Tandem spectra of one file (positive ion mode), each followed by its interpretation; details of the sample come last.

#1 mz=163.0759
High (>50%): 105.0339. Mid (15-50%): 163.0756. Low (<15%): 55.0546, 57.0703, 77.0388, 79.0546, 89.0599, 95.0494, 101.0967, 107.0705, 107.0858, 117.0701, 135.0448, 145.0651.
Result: Ion formula C10H11O2+; adduct and structure open. (p = 1.00). Observed at 25.9 min. CE 40.
Possible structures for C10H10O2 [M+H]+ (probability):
Allyl benzoate, C=CCOC(=O)c1ccccc1 0.20
Benzoylacetone, CC(=O)CC(=O)c1ccccc1 0.10
cyclopropyl benzoate, O=C(OC1CC1)c1ccccc1 0.06
not listed 0.64
Peak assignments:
163.0756 = C10H11O2+ (precursor)
107.0858 = C8H11+ loss of C2O2
105.0339 = C7H5O+ loss of C3H6O
95.0494 = C6H7O+ loss of C4H4O
55.0546 = C4H7+

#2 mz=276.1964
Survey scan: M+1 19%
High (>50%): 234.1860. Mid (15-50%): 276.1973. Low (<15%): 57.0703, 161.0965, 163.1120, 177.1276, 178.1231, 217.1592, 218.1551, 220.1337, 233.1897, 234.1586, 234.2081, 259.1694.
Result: Ion formula C17H26NO2+; adduct and structure open. (p = 0.93). Observed at 25.9 min. CE 40.
Possible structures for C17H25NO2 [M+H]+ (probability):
CC(C)(C)c1cc(C2CC(=O)N2)cc(C(C)(C)C)c1O (in silico) 0.10
3-(3,5-ditert-butyl-2-hydroxyphenyl)prop-2-enamide, CC(C)(C)c1cc(C=CC(N)=O)c(O)c(C(C)(C)C)c1 0.03
not listed 0.87
Peak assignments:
276.1973 = C17H26NO2+ (precursor)
234.1860 = C15H24NO+ loss of C2H2O
233.1897 = C16H25O+ loss of HNCO
217.1592 = C15H21O+ loss of C2H5NO
178.1231 = C11H16NO+ loss of C6H10O
177.1276 = C12H17O+ loss of C5H9NO
161.0965 = C11H13O+
57.0703 = C4H9+

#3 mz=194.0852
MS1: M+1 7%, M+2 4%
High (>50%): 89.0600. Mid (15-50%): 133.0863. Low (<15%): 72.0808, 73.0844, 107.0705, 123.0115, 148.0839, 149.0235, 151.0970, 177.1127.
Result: Tentative composition C7H16NO3S+. (p = 0.73). Observed at 25.9 min. CE 40.
Peak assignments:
133.0863 = C6H13O3+ loss of CH3NS
123.0115 = C3H7O3S+ loss of C4H9N
107.0705 = C4H11O3+ loss of C3H5NS
89.0600 = C4H9O2+
72.0808 = C4H10N+

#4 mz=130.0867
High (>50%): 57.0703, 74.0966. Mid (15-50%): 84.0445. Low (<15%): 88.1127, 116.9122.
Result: C6H12NO2+; most likely C6H11NO2 as [M+H]+. No structure assigned. (p = 0.95). Observed at 25.9 min. CE 40.
Possible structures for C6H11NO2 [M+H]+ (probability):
Pipecolic acid, O=C(O)C1CCCCN1 0.38
N-(2-methylpropyl)-2-oxoacetamide, CC(C)CNC(=O)C=O 0.04
not listed 0.58
Peak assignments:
84.0445 = C4H6NO+ loss of C2H6O
74.0966 = C4H12N+ loss of C2O2
57.0703 = C4H9+ loss of C2H3NO2

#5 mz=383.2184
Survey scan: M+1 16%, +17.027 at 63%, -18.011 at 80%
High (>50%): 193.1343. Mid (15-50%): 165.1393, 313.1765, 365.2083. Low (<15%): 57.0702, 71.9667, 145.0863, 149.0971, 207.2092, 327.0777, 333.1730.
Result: Formula only (level 4): C19H30N2O6, [M+H]+. Observed at 25.9 min. CE 40.
Peak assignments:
365.2083 = C19H29N2O5+ loss of H2O
313.1765 = C15H25N2O5+ loss of C4H6O
193.1343 = C11H17N2O+
165.1393 = C10H17N2+
149.0971 = C10H13O+
145.0863 = C7H13O3+
57.0702 = C4H9+

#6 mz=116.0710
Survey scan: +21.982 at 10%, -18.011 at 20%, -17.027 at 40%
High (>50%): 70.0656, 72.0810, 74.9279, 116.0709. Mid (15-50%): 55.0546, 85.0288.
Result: Ion formula C5H10NO2+; adduct and structure open. (p = 0.99). Observed at 25.9 min. CE 40.
Possible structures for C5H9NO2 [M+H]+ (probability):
3-amino-5-methyloxolan-2-one, CC1CC(N)C(=O)O1 0.14
Proline, O=C(O)C1CCCN1 0.06
norcoronamic acid, CC1CC1(N)C(=O)O 0.04
not listed 0.76
Peak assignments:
116.0709 = C5H10NO2+ (precursor)
85.0288 = C4H5O2+ loss of CH5N
72.0810 = C4H10N+ loss of CO2
70.0656 = C4H8N+ loss of CH2O2
55.0546 = C4H7+ loss of CH3NO2

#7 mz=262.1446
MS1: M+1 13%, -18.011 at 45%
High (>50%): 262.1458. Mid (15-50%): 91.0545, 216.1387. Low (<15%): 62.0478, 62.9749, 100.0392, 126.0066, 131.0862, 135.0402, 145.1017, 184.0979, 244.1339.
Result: C15H20NO3+; most likely C15H19NO3 as [M+H]+. No structure assigned. (p = 0.90). Observed at 25.9 min. CE 40.
Peak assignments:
262.1458 = C15H20NO3+ (precursor)
244.1339 = C15H18NO2+ loss of H2O
216.1387 = C14H18NO+ loss of CH2O2
184.0979 = C9H14NO3+ loss of C6H6
145.1017 = C11H13+
131.0862 = C10H11+
100.0392 = C4H6NO2+
91.0545 = C7H7+

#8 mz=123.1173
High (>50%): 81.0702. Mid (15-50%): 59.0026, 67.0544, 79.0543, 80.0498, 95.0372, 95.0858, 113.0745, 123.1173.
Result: Ion formula C9H15+; adduct and structure open. (p = 1.00). Observed at 25.9 min. CE 40.
Peak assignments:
123.1173 = C9H15+ (precursor)
95.0858 = C7H11+ loss of C2H4
81.0702 = C6H9+ loss of C3H6
79.0543 = C6H7+ loss of C3H8
67.0544 = C5H7+ loss of C4H8

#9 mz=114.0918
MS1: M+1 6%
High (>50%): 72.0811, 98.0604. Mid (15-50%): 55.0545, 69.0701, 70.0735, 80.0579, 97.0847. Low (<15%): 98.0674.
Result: C6H12NO+; most likely C6H11NO as [M+H]+. No structure assigned. (p = 0.99). Observed at 25.8 min. CE 40.
Possible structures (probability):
Caprolactam, OC1=NCCCCC1 as [M+H]+ 0.29
beta-Homovaline, CC(C)C(N)CC(=O)O as [M+H-H2O]+ 0.07
not listed 0.64
Peak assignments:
98.0604 = C5H8NO+ loss of CH4
72.0811 = C4H10N+ loss of C2H2O
69.0701 = C5H9+ loss of CH3NO
55.0545 = C4H7+ loss of C2H5NO

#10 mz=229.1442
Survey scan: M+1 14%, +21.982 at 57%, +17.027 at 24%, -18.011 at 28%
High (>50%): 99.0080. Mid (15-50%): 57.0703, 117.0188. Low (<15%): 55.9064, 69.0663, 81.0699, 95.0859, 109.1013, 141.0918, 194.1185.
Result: C12H21O4+; most likely C12H20O4 as [M+H]+. No structure assigned. Likely class: Fatty Acyls. (p = 0.97). Observed at 26.0 min. CE 40.
Possible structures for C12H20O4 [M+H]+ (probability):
bis(2-methylpropyl) (E)-but-2-enedioate, CC(C)COC(=O)C=CC(=O)OCC(C)C 0.19
Dibutyl maleate, CCCCOC(=O)C=CC(=O)OCCCC 0.10
bis(2-methylpropyl) 2-methylidenepropanedioate, C=C(C(=O)OCC(C)C)C(=O)OCC(C)C 0.04
not listed 0.67
Peak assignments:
141.0918 = C8H13O2+ loss of C4H8O2
117.0188 = C4H5O4+
109.1013 = C8H13+
99.0080 = C4H3O3+
95.0859 = C7H11+
81.0699 = C6H9+
57.0703 = C4H9+

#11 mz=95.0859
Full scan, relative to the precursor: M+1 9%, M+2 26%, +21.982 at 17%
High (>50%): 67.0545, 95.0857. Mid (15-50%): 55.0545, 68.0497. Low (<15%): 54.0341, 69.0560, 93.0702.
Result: Ion formula C7H11+; adduct and structure open. (p = 0.99). Observed at 26.0 min. CE 40.
Peak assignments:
95.0857 = C7H11+ (precursor)
67.0545 = C5H7+ loss of C2H4
55.0545 = C4H7+ loss of C3H4

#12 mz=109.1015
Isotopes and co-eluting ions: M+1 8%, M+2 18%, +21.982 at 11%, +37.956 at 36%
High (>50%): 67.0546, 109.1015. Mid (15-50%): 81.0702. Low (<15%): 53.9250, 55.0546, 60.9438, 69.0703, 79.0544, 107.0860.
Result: Ion formula C8H13+; adduct and structure open. (p = 1.00). Observed at 25.9 min. CE 40.
Peak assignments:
109.1015 = C8H13+ (precursor)
81.0702 = C6H9+ loss of C2H4
79.0544 = C6H7+ loss of C2H6
69.0703 = C5H9+ loss of C3H4
67.0546 = C5H7+ loss of C3H6
55.0546 = C4H7+ loss of C4H6

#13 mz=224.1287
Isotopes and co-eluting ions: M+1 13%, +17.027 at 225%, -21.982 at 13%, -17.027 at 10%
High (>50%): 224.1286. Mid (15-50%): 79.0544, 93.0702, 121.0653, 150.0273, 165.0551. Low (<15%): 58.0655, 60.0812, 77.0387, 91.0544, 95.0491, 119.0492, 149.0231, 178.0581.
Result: Ion formula C12H18NO3+; adduct and structure open. (p = 1.00). Observed at 26.0 min. CE 40.
Possible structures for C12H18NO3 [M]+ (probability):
tyrosine betaine, C[N+](C)(C)C(Cc1ccc(O)cc1)C(=O)O 0.10
C[N+](C)(C)CC(OC(=O)O)c1ccccc1 (in silico) 0.05
not listed 0.85
Peak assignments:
224.1286 = C12H18NO3+ (precursor)
165.0551 = C9H9O3+ loss of C3H9N
121.0653 = C8H9O+
119.0492 = C8H7O+
95.0491 = C6H7O+
93.0702 = C7H9+
91.0544 = C7H7+
79.0544 = C6H7+
77.0387 = C6H5+
60.0812 = C3H10N+
58.0655 = C3H8N+

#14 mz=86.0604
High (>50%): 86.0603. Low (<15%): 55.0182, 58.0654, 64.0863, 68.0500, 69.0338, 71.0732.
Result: C4H8NO+; most likely C4H7NO as [M+H]+. No structure assigned. (p = 0.98). Observed at 25.9 min. CE 40.
Peak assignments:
86.0603 = C4H8NO+ (precursor)
69.0338 = C4H5O+ loss of NH3
68.0500 = C4H6N+ loss of H2O
58.0654 = C3H8N+ loss of CO
55.0182 = C3H3O+ loss of CH5N

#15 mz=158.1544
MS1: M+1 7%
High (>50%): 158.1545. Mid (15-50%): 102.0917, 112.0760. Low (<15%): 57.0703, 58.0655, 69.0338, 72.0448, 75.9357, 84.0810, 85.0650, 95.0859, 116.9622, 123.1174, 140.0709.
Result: Ion formula C9H20NO+; adduct and structure open. (p = 0.93). Observed at 25.9 min. CE 40.
Peak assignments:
158.1545 = C9H20NO+ (precursor)
123.1174 = C9H15+ loss of H2O + NH3
102.0917 = C5H12NO+ loss of C4H8
95.0859 = C7H11+ loss of C2H9NO
85.0650 = C5H9O+ loss of C4H11N
84.0810 = C5H10N+ loss of C4H10O
72.0448 = C3H6NO+ loss of C6H14
69.0338 = C4H5O+ loss of C5H15N
58.0655 = C3H8N+
57.0703 = C4H9+

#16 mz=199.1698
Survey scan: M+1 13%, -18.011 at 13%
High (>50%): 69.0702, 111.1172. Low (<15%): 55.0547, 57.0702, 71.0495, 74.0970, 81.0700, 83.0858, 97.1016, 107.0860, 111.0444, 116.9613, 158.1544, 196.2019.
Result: Ion formula C12H23O2+; adduct and structure open. (p = 1.00). Observed at 25.9 min. CE 40.
Peak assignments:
111.1172 = C8H15+ loss of C4H8O2
107.0860 = C8H11+ loss of C4H12O2
83.0858 = C6H11+
81.0700 = C6H9+
71.0495 = C4H7O+
69.0702 = C5H9+
57.0702 = C4H9+
55.0547 = C4H7+

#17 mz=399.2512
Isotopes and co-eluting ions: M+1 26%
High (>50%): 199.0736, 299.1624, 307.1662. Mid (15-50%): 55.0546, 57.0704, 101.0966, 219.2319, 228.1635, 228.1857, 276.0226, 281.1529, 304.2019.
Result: Tri(butoxyethyl)phosphate, CCCCOCCOP(=O)(OCCOCCCC)OCCOCCCC or a close isomer (C18H39O7P, [M+H]+). (p = 1.00). Observed at 25.9 min. CE 40.
Possible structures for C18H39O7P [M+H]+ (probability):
Tri(butoxyethyl)phosphate, CCCCOCCOP(=O)(OCCOCCCC)OCCOCCCC 0.44
tris[1-(2-methylpropoxy)ethyl] phosphate, CC(C)COC(C)OP(=O)(OC(C)OCC(C)C)OC(C)OCC(C)C 0.03
not listed 0.53
Peak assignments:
299.1624 = C12H28O6P+
281.1529 = C12H26O5P+
199.0736 = C6H16O5P+
101.0966 = C6H13O+
57.0704 = C4H9+
55.0546 = C4H7+

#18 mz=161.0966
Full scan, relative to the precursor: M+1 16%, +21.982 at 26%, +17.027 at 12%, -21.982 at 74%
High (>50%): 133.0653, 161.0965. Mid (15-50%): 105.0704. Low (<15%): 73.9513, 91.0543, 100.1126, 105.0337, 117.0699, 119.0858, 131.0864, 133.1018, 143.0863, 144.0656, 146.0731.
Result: Ion formula C11H13O+; adduct and structure open. Possibly formed in the source. (p = 1.00). Observed at 25.9 min. CE 40.
Peak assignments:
161.0965 = C11H13O+ (precursor)
146.0731 = C10H10O+•
143.0863 = C11H11+ loss of H2O
133.1018 = C10H13+ loss of CO
133.0653 = C9H9O+ loss of C2H4
131.0864 = C10H11+ loss of CH2O
119.0858 = C9H11+ loss of C2H2O
117.0699 = C9H9+ loss of C2H4O
105.0704 = C8H9+ loss of C3H4O
105.0337 = C7H5O+ loss of C4H8
91.0543 = C7H7+ loss of C4H6O

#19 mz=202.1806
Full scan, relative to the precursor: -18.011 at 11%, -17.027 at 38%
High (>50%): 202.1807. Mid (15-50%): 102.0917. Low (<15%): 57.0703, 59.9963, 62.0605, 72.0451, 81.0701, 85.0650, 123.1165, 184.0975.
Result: Level 2: 4-Hydroxy-1-(2-hydroxyethyl)-2,2,6,6-tetramethylpiperidine | C11H23NO2 | [M+H]+ | CC1(C)CC(O)CC(C)(C)N1CCO. Observed at 25.9 min. CE 40.
Peak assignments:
202.1807 = C11H24NO2+ (precursor)
123.1165 = C9H15+ loss of C2H9NO2
102.0917 = C5H12NO+
85.0650 = C5H9O+
81.0701 = C6H9+
62.0605 = C2H8NO+

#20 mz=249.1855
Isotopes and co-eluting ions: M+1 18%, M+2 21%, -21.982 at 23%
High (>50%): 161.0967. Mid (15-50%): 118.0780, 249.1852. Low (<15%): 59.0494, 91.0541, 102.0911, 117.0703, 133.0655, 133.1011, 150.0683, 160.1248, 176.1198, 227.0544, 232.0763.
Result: Ion formula C16H25O2+; adduct and structure open. (p = 0.98). Observed at 25.8 min. CE 40.
Peak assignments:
249.1852 = C16H25O2+ (precursor)
176.1198 = C12H16O+•
161.0967 = C11H13O+ loss of C5H12O
150.0683 = C9H10O2+•
133.1011 = C10H13+
133.0655 = C9H9O+
118.0780 = C9H10+•
117.0703 = C9H9+
59.0494 = C3H7O+

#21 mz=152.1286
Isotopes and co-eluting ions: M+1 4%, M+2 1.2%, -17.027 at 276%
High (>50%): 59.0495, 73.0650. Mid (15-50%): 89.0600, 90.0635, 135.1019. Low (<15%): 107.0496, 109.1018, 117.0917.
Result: C6H18NO3+; most likely C6H14O3 as [M+NH4]+. No structure assigned. (p = 0.96). Observed at 25.9 min. CE 40.
Possible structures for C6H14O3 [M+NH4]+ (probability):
2-(2-Ethoxyethoxy)ethanol, CCOCCOCCO 0.60
not listed 0.40
Peak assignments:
135.1019 = C6H15O3+ loss of NH3
117.0917 = C6H13O2+ loss of H2O + NH3
89.0600 = C4H9O2+ loss of C2H9NO
73.0650 = C4H9O+ loss of C2H9NO2
59.0495 = C3H7O+ loss of C3H11NO2

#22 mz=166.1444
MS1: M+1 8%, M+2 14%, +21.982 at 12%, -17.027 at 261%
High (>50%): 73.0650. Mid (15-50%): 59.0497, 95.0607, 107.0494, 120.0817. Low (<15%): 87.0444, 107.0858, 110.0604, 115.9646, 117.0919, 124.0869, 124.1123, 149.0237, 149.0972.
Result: C7H20NO3+; most likely C7H16O3 as [M+NH4]+. No structure assigned. Likely class: Organooxygen compounds. (p = 0.92). Observed at 25.8 min. CE 40.
Possible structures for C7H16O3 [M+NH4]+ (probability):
1-(1-methoxypropan-2-yloxy)propan-2-ol, COCC(C)OCC(C)O 0.13
1-(2-methoxypropoxy)propan-2-ol, COC(C)COCC(C)O 0.04
2-(1-methoxypropan-2-yloxy)propan-1-ol, COCC(C)OC(C)CO 0.04
1-ethoxy-2-(2-methoxyethoxy)ethane, CCOCCOCCOC 0.03
not listed 0.76
Peak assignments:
117.0919 = C6H13O2+ loss of CH7NO
87.0444 = C4H7O2+ loss of C3H13NO
73.0650 = C4H9O+ loss of C3H11NO2
59.0497 = C3H7O+

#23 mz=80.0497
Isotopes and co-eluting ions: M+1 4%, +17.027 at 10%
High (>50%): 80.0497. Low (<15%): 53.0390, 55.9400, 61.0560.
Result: Ion formula C5H6N+; adduct and structure open. (p = 0.92). Observed at 25.9 min. CE 40.
Peak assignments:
80.0497 = C5H6N+ (precursor)
53.0390 = C4H5+ loss of HCN

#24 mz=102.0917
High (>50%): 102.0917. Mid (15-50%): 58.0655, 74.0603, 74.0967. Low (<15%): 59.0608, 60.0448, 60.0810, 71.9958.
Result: Ion formula C5H12NO+; adduct and structure open. (p = 1.00). Observed at 25.9 min. CE 40.
Peak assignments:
102.0917 = C5H12NO+ (precursor)
74.0967 = C4H12N+ loss of CO
74.0603 = C3H8NO+ loss of C2H4
60.0810 = C3H10N+ loss of C2H2O
60.0448 = C2H6NO+ loss of C3H6
58.0655 = C3H8N+ loss of C2H4O

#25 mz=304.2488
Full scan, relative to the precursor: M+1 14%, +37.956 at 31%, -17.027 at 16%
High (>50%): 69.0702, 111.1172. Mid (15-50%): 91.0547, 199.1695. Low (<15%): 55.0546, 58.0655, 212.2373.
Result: Ion formula C16H34NO4+; adduct and structure open. Likely class: Carboxylic acids and derivatives. (p = 0.99). Observed at 26.0 min. CE 40.
Peak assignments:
212.2373 = C14H30N+ loss of C2H4O4
199.1695 = C12H23O2+
111.1172 = C8H15+
91.0547 = C7H7+
69.0702 = C5H9+
55.0546 = C4H7+

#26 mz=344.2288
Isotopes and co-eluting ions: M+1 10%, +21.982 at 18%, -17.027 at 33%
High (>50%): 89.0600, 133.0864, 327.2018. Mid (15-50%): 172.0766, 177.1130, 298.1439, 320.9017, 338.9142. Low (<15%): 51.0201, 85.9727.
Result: heptaethylene glycol, OCCOCCOCCOCCOCCOCCOCCO or a close isomer (C14H30O8, [M+NH4]+). Likely class: Organooxygen compounds. (p = 0.91). Observed at 25.9 min. CE 40.
Possible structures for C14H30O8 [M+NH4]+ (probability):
heptaethylene glycol, OCCOCCOCCOCCOCCOCCOCCO 0.45
not listed 0.55
Peak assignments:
327.2018 = C14H31O8+ loss of NH3
177.1130 = C8H17O4+
133.0864 = C6H13O3+
89.0600 = C4H9O2+

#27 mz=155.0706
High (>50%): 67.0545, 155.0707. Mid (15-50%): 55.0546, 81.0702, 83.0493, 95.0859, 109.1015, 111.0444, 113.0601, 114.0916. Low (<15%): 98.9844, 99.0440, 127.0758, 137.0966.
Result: Ion formula C8H11O3+; adduct and structure open. Possibly formed in the source. (p = 0.96). Observed at 26.0 min. CE 40.
Peak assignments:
155.0707 = C8H11O3+ (precursor)
127.0758 = C7H11O2+ loss of CO
113.0601 = C6H9O2+ loss of C2H2O
111.0444 = C6H7O2+ loss of C2H4O
99.0440 = C5H7O2+ loss of C3H4O
83.0493 = C5H7O+ loss of C3H4O2
81.0702 = C6H9+ loss of C2H2O3
67.0545 = C5H7+ loss of C3H4O3
55.0546 = C4H7+

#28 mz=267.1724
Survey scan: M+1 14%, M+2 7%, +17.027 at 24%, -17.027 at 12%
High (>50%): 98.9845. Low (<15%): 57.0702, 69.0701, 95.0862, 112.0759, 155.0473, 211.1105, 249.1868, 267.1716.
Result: Tributyl phosphate, CCCCOP(=O)(OCCCC)OCCCC; C12H27O4P, [M+H]+. No standard was run. Likely class: Organic phosphoric acids and derivatives. (p = 0.91). Observed at 25.8 min. CE 40.
Possible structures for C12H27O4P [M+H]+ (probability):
Tributyl phosphate, CCCCOP(=O)(OCCCC)OCCCC 0.91
not listed 0.09
Peak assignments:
267.1716 = C12H28O4P+ (precursor)
155.0473 = C4H12O4P+
98.9845 = H4O4P+

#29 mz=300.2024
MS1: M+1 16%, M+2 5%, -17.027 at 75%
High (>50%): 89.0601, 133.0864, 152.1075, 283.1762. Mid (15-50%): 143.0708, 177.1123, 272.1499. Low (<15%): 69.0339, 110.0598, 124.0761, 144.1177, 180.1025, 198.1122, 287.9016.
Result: Ion formula C12H30NO7+; adduct and structure open. Likely class: Organooxygen compounds. (p = 0.99). Observed at 25.8 min. CE 40.
Peak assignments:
283.1762 = C12H27O7+ loss of NH3
198.1122 = C10H16NO3+
152.1075 = C9H14NO+
143.0708 = C7H11O3+
133.0864 = C6H13O3+
89.0601 = C4H9O2+
69.0339 = C4H5O+

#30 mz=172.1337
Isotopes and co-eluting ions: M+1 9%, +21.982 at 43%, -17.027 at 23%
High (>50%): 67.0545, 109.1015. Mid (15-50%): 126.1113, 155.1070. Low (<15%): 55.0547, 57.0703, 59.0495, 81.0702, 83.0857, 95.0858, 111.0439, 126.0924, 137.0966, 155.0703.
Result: Ion formula C9H18NO2+; adduct and structure open. (p = 1.00). Observed at 25.9 min. CE 40.
Peak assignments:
155.1070 = C9H15O2+ loss of NH3
137.0966 = C9H13O+ loss of H2O + NH3
109.1015 = C8H13+ loss of CH5NO2
95.0858 = C7H11+ loss of C2H7NO2
83.0857 = C6H11+ loss of C3H7NO2
81.0702 = C6H9+ loss of C3H9NO2
67.0545 = C5H7+
59.0495 = C3H7O+
57.0703 = C4H9+
55.0547 = C4H7+

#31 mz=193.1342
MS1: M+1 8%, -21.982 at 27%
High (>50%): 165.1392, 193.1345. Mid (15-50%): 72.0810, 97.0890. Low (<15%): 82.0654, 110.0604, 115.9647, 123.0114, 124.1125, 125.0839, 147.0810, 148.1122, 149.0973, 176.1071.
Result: Ion formula C11H17N2O+; adduct and structure open. (p = 0.94). Observed at 25.8 min. CE 40.
Peak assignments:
193.1345 = C11H17N2O+ (precursor)
176.1071 = C11H14NO+ loss of NH3
165.1392 = C10H17N2+ loss of CO
149.0973 = C10H13O+ loss of CH4N2
148.1122 = C10H14N+ loss of CH3NO
147.0810 = C10H11O+ loss of CH6N2
124.1125 = C8H14N+ loss of C3H3NO
110.0604 = C6H8NO+ loss of C5H9N
82.0654 = C5H8N+
72.0810 = C4H10N+

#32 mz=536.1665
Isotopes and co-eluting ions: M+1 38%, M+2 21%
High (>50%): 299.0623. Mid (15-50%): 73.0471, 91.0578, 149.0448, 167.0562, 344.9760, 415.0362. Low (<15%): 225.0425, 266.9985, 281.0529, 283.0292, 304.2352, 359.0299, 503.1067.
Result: No confident match or formula. Observed at 25.9 min. CE 40.

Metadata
Instrument: Thermo Q Exactive HF-X Orbitrap
This injection: method: positive ion data-dependent MS/MS; run type: pooled QC; material: Blood (serum); chromatography: HILIC; SeQuant ZIC- pHILIC (150 x 2.1mm,5um)
Dataset: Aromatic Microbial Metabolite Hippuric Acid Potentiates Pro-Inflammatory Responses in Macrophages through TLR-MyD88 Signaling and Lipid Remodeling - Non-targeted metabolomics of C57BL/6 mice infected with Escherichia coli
